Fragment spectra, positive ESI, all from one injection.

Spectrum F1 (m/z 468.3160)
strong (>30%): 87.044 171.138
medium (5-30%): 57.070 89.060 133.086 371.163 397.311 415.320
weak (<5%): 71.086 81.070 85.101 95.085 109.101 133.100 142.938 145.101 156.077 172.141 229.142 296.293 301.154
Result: Likely formula C22H42O9 ([M+NH4]+, ion C22H46NO9+). Retention time: 5.8 min.
Candidates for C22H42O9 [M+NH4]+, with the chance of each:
  CCCCC(CC)C(=O)OCCOCCOCCOCCOCCOCCOC(C)=O 0.05
  CCCCCCCC(=O)OCCOCCOCCOCCOCCOCCC(=O)OC 0.04
  CCCCCCCC(=O)OCCOCCOCCOCCOCCOCCOC(C)=O 0.04
  other 0.87
Peak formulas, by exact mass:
  m/z 57.070 C4H9+
  m/z 87.044 C4H7O2+
  m/z 89.060 C4H9O2+
  m/z 171.138 C10H19O2+

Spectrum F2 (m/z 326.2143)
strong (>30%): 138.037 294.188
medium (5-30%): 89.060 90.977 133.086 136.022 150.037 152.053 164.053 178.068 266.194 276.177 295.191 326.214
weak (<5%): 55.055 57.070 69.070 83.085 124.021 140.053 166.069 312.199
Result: Likely formula C18H31NO2S ([M+H]+, ion C18H32NO2S+). Retention time: 8.5 min.
Candidates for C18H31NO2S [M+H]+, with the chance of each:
  CCCCCCCCCCCCCc1scnc1C(=O)OC (in silico) 0.17
  other 0.83
Peak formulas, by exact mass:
  m/z 55.055 C4H7+
  m/z 69.070 C5H9+
  m/z 83.085 C6H11+
  m/z 136.022 C7H6NS+
  m/z 138.037 C7H8NS+
  m/z 140.053 C7H10NS+
  m/z 150.037 C8H8NS+
  m/z 152.053 C8H10NS+
  m/z 164.053 C9H10NS+
  m/z 166.069 C9H12NS+
  m/z 178.068 C10H12NS+
  m/z 266.194 C16H28NS+ (C2H4O2 lost)
  m/z 276.177 C17H26NS+ (CH6O2 lost)
  m/z 294.188 C17H28NOS+ (CH4O lost)
  m/z 312.199 C17H30NO2S+ (CH2 lost)
  m/z 326.214 C18H32NO2S+ (precursor)

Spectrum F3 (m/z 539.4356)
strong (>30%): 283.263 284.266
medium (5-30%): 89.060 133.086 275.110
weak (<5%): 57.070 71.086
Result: No confident match or formula. Retention time: 8.0 min.

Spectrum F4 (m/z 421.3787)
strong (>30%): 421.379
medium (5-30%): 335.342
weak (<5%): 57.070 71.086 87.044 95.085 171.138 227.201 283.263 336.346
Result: Tentative composition C26H49N2O2+. Retention time: 7.8 min.
Peak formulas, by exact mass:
  m/z 57.070 C4H9+
  m/z 71.086 C5H11+
  m/z 87.044 C4H7O2+
  m/z 95.085 C7H11+
  m/z 171.138 C10H19O2+
  m/z 227.201 C14H27O2+
  m/z 283.263 C18H35O2+
  m/z 335.342 C22H43N2+ (C4H6O2 lost)
  m/z 421.379 C26H49N2O2+ (precursor)

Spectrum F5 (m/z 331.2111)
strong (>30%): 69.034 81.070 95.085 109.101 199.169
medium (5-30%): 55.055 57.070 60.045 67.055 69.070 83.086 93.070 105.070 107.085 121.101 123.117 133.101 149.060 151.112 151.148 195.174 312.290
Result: Likely formula C17H30O6 ([M+H]+, ion C17H31O6+). Retention time: 5.9 min.
Peak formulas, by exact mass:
  m/z 55.055 C4H7+
  m/z 57.070 C4H9+
  m/z 67.055 C5H7+
  m/z 69.034 C4H5O+
  m/z 69.070 C5H9+
  m/z 81.070 C6H9+
  m/z 83.086 C6H11+
  m/z 93.070 C7H9+
  m/z 95.085 C7H11+
  m/z 105.070 C8H9+
  m/z 107.085 C8H11+
  m/z 109.101 C8H13+
  m/z 121.101 C9H13+
  m/z 123.117 C9H15+
  m/z 149.060 C9H9O2+
  m/z 151.112 C10H15O+
  m/z 151.148 C11H19+
  m/z 195.174 C13H23O+
  m/z 199.169 C12H23O2+

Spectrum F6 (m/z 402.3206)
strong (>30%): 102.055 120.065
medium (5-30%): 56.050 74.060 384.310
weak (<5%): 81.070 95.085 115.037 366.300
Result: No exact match. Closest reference: 3-hydroxyhexadecanoyl threonine, CCCCCCCCCCCCCC(O)CC(=O)NC(C(=O)O)C(C)O ([M+H]+ 374.2901), shifted by +28.0313 (+C2H4). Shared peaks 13, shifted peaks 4. Ion C22H44NO5+, neutral C22H43NO5. Likely change: C2H4 more (chain two carbons longer, or two methyls). Retention time: 6.0 min.
Peak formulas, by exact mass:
  m/z 56.050 C3H6N+
  m/z 74.060 C3H8NO+
  m/z 81.070 C6H9+
  m/z 95.085 C7H11+
  m/z 102.055 C4H8NO2+
  m/z 120.065 C4H10NO3+
  m/z 366.300 C22H40NO3+ (2 H2O lost)
  m/z 384.310 C22H42NO4+ (H2O lost)

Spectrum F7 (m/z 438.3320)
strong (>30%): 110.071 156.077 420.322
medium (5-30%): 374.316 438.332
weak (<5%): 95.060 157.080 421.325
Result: Likely formula C24H43N3O4 ([M+H]+, ion C24H44N3O4+). Retention time: 5.6 min.
Peak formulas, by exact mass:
  m/z 110.071 C5H8N3+
  m/z 156.077 C6H10N3O2+
  m/z 374.316 C23H40N3O+ (CH2O2 + H2O lost)
  m/z 420.322 C24H42N3O3+ (H2O lost)
  m/z 438.332 C24H44N3O4+ (precursor)

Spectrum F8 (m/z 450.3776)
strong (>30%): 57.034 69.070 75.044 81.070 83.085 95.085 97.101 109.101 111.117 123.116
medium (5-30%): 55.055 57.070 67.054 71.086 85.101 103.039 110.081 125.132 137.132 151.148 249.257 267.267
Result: Likely formula C24H48O6 ([M+NH4]+, ion C24H52NO6+). Class: Fatty Acyls. Retention time: 6.9 min.
Peak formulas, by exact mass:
  m/z 55.055 C4H7+
  m/z 57.034 C3H5O+
  m/z 57.070 C4H9+
  m/z 67.054 C5H7+
  m/z 69.070 C5H9+
  m/z 71.086 C5H11+
  m/z 75.044 C3H7O2+
  m/z 81.070 C6H9+
  m/z 83.085 C6H11+
  m/z 85.101 C6H13+
  m/z 95.085 C7H11+
  m/z 97.101 C7H13+
  m/z 103.039 C4H7O3+
  m/z 109.101 C8H13+
  m/z 111.117 C8H15+
  m/z 123.116 C9H15+
  m/z 125.132 C9H17+
  m/z 137.132 C10H17+
  m/z 151.148 C11H19+

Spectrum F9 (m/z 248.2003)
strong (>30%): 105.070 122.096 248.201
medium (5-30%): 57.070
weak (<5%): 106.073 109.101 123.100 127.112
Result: Level 3: C16H25NO | [M+H]+ | C(CC)CCCCC(=O)NCCc1ccccc1 or isomer. Belongs to Lipids and lipid-like molecules > Fatty Acyls. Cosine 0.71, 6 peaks. Retention time: 5.9 min.
Peak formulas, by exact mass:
  m/z 105.070 C8H9+
  m/z 109.101 C8H13+
  m/z 122.096 C8H12N+
  m/z 248.201 C16H26NO+ (precursor)

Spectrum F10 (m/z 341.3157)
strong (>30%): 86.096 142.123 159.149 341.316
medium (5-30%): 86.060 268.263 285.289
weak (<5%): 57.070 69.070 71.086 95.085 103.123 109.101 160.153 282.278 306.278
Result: Likely formula C20H40N2O2 ([M+H]+, ion C20H41N2O2+). Class: Carboximidic acids and derivatives. Retention time: 6.2 min.
Candidates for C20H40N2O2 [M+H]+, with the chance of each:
  CCCCCCCCCCCC(=O)NCCCCCNC(=O)CC (in silico) 0.13
  other 0.87
Peak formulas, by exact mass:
  m/z 86.060 C4H8NO+
  m/z 86.096 C5H12N+
  m/z 142.123 C8H16NO+
  m/z 159.149 C8H19N2O+
  m/z 268.263 C17H34NO+ (C3H7NO lost)
  m/z 285.289 C17H37N2O+ (C3H4O lost)
  m/z 341.316 C20H41N2O2+ (precursor)

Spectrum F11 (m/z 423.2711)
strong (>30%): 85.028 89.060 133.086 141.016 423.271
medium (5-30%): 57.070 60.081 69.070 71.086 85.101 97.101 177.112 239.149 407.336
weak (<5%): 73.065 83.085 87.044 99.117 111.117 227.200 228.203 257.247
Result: Likely formula C22H40O6 ([M+Na]+, ion C22H40NaO6+). Retention time: 6.9 min.
Peak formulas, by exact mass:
  m/z 57.070 C4H9+
  m/z 69.070 C5H9+
  m/z 71.086 C5H11+
  m/z 85.028 C4H5O2+
  m/z 85.101 C6H13+
  m/z 97.101 C7H13+
  m/z 141.016 C4H6NaO4+
  m/z 227.200 C14H27O2+
  m/z 239.149 C10H23O6+
  m/z 423.271 C22H40NaO6+ (precursor)

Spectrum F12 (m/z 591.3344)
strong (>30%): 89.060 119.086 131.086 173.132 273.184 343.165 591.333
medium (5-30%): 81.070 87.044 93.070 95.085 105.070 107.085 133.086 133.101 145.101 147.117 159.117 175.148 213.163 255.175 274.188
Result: Likely formula C27H52O12 ([M+Na]+, ion C27H52NaO12+). Class: Carboxylic acids and derivatives. Another ion of the same compound would help confirm this. Retention time: 5.7 min.
Peak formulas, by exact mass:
  m/z 81.070 C6H9+
  m/z 87.044 C4H7O2+
  m/z 89.060 C4H9O2+
  m/z 93.070 C7H9+
  m/z 95.085 C7H11+
  m/z 105.070 C8H9+
  m/z 107.085 C8H11+
  m/z 119.086 C9H11+
  m/z 131.086 C10H11+
  m/z 145.101 C11H13+
  m/z 147.117 C11H15+
  m/z 159.117 C12H15+
  m/z 173.132 C13H17+
  m/z 175.148 C13H19+
  m/z 213.163 C16H21+
  m/z 255.175 C18H23O+
  m/z 273.184 C18H25O2+
  m/z 591.333 C27H52NaO12+ (precursor)

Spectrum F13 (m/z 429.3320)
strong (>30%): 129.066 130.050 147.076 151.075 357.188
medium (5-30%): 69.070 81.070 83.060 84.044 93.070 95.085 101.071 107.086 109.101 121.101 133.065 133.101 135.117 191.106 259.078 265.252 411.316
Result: Likely formula C23H44N2O5 ([M+H]+, ion C23H45N2O5+). Class: Carboxylic acids and derivatives. Retention time: 5.7 min.
Peak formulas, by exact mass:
  m/z 69.070 C5H9+
  m/z 81.070 C6H9+
  m/z 83.060 C4H7N2+
  m/z 84.044 C4H6NO+
  m/z 93.070 C7H9+
  m/z 95.085 C7H11+
  m/z 101.071 C4H9N2O+
  m/z 107.086 C8H11+
  m/z 109.101 C8H13+
  m/z 121.101 C9H13+
  m/z 129.066 C5H9N2O2+
  m/z 130.050 C5H8NO3+
  m/z 133.065 C9H9O+
  m/z 135.117 C10H15+
  m/z 147.076 C5H11N2O3+
  m/z 151.075 C9H11O2+
  m/z 191.106 C12H15O2+
  m/z 265.252 C18H33O+

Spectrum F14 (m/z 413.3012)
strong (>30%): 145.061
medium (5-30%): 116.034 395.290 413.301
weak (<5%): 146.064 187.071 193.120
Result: Tentative composition C22H41N2O5+. Another ion of the same compound would help confirm this. Retention time: 6.2 min.
Peak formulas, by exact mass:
  m/z 116.034 C4H6NO3+
  m/z 145.061 C5H9N2O3+
  m/z 395.290 C22H39N2O4+ (H2O lost)
  m/z 413.301 C22H41N2O5+ (precursor)

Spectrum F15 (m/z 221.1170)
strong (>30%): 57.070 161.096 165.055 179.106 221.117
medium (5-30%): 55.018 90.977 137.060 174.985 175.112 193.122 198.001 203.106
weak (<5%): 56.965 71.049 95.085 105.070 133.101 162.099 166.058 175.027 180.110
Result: Composition C13H17O3+; not identified further. Retention time: 6.3 min.
Peak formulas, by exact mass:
  m/z 55.018 C3H3O+
  m/z 57.070 C4H9+
  m/z 71.049 C4H7O+
  m/z 137.060 C8H9O2+ (C5H8O lost)
  m/z 161.096 C11H13O+ (C2H4O2 lost)
  m/z 165.055 C9H9O3+ (C4H8 lost)
  m/z 175.112 C12H15O+ (CH2O2 lost)
  m/z 179.106 C11H15O2+ (C2H2O lost)
  m/z 193.122 C12H17O2+ (CO lost)
  m/z 203.106 C13H15O2+ (H2O lost)
  m/z 221.117 C13H17O3+ (precursor)

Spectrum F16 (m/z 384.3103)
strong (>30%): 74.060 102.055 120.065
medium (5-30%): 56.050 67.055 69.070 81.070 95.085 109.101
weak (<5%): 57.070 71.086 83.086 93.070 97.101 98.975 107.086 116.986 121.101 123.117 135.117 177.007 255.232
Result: Composition C22H42NO4+; not identified further. Class: Carboxylic acids and derivatives. Retention time: 7.2 min.
Peak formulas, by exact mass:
  m/z 56.050 C3H6N+
  m/z 57.070 C4H9+
  m/z 67.055 C5H7+
  m/z 69.070 C5H9+
  m/z 71.086 C5H11+
  m/z 74.060 C3H8NO+
  m/z 81.070 C6H9+
  m/z 95.085 C7H11+
  m/z 102.055 C4H8NO2+
  m/z 109.101 C8H13+
  m/z 120.065 C4H10NO3+
  m/z 121.101 C9H13+

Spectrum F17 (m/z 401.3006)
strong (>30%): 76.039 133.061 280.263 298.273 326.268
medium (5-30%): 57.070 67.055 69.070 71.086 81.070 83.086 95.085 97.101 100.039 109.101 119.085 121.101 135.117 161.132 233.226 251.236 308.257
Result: Likely formula C21H40N2O5 ([M+H]+, ion C21H41N2O5+). Class: Carboxylic acids and derivatives. Retention time: 6.4 min.
Candidates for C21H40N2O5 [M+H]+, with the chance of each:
  CCCCCCCCCCCCCCC(O)CC(=O)NCC(=O)NCC(=O)O (in silico) 0.11
  other 0.89
Peak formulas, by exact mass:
  m/z 57.070 C4H9+
  m/z 67.055 C5H7+
  m/z 69.070 C5H9+
  m/z 71.086 C5H11+
  m/z 76.039 C2H6NO2+
  m/z 81.070 C6H9+
  m/z 83.086 C6H11+
  m/z 95.085 C7H11+
  m/z 97.101 C7H13+
  m/z 100.039 C4H6NO2+
  m/z 109.101 C8H13+
  m/z 119.085 C9H11+
  m/z 121.101 C9H13+
  m/z 133.061 C4H9N2O3+
  m/z 135.117 C10H15+
  m/z 161.132 C12H17+
  m/z 233.226 C17H29+
  m/z 251.236 C17H31O+
  m/z 280.263 C18H34NO+
  m/z 298.273 C18H36NO2+
  m/z 308.257 C19H34NO2+ (C2H7NO3 lost)
  m/z 326.268 C19H36NO3+ (C2H5NO2 lost)

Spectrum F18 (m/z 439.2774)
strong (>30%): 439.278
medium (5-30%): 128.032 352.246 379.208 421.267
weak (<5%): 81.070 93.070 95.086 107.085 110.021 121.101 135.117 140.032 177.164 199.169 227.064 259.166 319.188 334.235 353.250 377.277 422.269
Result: Likely formula C21H40N2O6 ([M+Na]+, ion C21H40N2NaO6+). Class: Carboxylic acids and derivatives. Retention time: 6.0 min.
Candidates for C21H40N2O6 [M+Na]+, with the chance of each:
  CCCCCCCCCCCCCC(O)CC(=O)NCC(=O)NC(CO)C(=O)O (in silico) 0.07
  CC(C)CCCCCCCCCCC(O)CC(=O)NCC(=O)NC(CO)C(=O)O (in silico) 0.05
  other 0.88
Peak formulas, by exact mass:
  m/z 95.086 C7H11+
  m/z 107.085 C8H11+
  m/z 110.021 C3H5NNaO2+
  m/z 121.101 C9H13+
  m/z 128.032 C3H7NNaO3+
  m/z 135.117 C10H15+
  m/z 140.032 C4H7NNaO3+
  m/z 177.164 C13H21+
  m/z 199.169 C12H23O2+
  m/z 227.064 C7H12N2NaO5+
  m/z 334.235 C18H33NNaO3+
  m/z 352.246 C18H35NNaO4+ (C3H5NO2 lost)
  m/z 377.277 C20H38N2NaO3+ (CH2O3 lost)
  m/z 379.208 C19H32NaO6+ (C2H8N2 lost)
  m/z 421.267 C21H38N2NaO5+ (H2O lost)
  m/z 439.278 C21H40N2NaO6+ (precursor)

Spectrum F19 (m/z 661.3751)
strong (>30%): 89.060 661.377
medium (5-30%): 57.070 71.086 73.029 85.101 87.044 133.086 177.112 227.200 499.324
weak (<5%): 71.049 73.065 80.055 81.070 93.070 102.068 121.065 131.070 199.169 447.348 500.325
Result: Likely formula C31H58O13 ([M+Na]+, ion C31H58NaO13+). Another ion of the same compound would help confirm this. Retention time: 6.3 min.
Peak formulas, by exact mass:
  m/z 57.070 C4H9+
  m/z 71.049 C4H7O+
  m/z 71.086 C5H11+
  m/z 73.029 C3H5O2+
  m/z 73.065 C4H9O+
  m/z 81.070 C6H9+
  m/z 85.101 C6H13+
  m/z 87.044 C4H7O2+
  m/z 89.060 C4H9O2+
  m/z 93.070 C7H9+
  m/z 121.065 C8H9O+
  m/z 131.070 C6H11O3+
  m/z 177.112 C8H17O4+
  m/z 199.169 C12H23O2+
  m/z 227.200 C14H27O2+
  m/z 447.348 C28H47O4+
  m/z 499.324 C25H48NaO8+
  m/z 661.377 C31H58NaO13+ (precursor)

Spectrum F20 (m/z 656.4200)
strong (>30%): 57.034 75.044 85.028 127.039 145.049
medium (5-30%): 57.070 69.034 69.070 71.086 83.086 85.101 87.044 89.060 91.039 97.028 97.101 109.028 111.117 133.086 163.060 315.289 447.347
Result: Likely formula C31H58O13 ([M+NH4]+, ion C31H62NO13+). Retention time: 6.3 min.
Peak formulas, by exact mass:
  m/z 57.034 C3H5O+
  m/z 57.070 C4H9+
  m/z 69.034 C4H5O+
  m/z 69.070 C5H9+
  m/z 71.086 C5H11+
  m/z 75.044 C3H7O2+
  m/z 83.086 C6H11+
  m/z 85.028 C4H5O2+
  m/z 85.101 C6H13+
  m/z 87.044 C4H7O2+
  m/z 89.060 C4H9O2+
  m/z 91.039 C3H7O3+
  m/z 97.028 C5H5O2+
  m/z 97.101 C7H13+
  m/z 109.028 C6H5O2+
  m/z 111.117 C8H15+
  m/z 127.039 C6H7O3+
  m/z 145.049 C6H9O4+
  m/z 163.060 C6H11O5+
  m/z 315.289 C19H39O3+
  m/z 447.347 C28H47O4+

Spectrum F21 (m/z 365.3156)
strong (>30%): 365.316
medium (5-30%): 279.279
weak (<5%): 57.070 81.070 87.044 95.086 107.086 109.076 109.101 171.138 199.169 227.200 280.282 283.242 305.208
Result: Composition C22H41N2O2+; not identified further. Retention time: 6.4 min.
Peak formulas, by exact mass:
  m/z 87.044 C4H7O2+
  m/z 95.086 C7H11+
  m/z 171.138 C10H19O2+
  m/z 279.279 C18H35N2+ (C4H6O2 lost)
  m/z 283.242 C21H31+ (CH10N2O2 lost)
  m/z 365.316 C22H41N2O2+ (precursor)

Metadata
Organism: Homo sapiens
Acquired on: Q Exactive
Study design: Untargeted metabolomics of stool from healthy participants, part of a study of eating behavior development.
Extract: ethanol-water (9:1)
Method: C18 RP-UHPLC, Q Exactive, positive mode
Material: stool
Clinical group: healthy
Title: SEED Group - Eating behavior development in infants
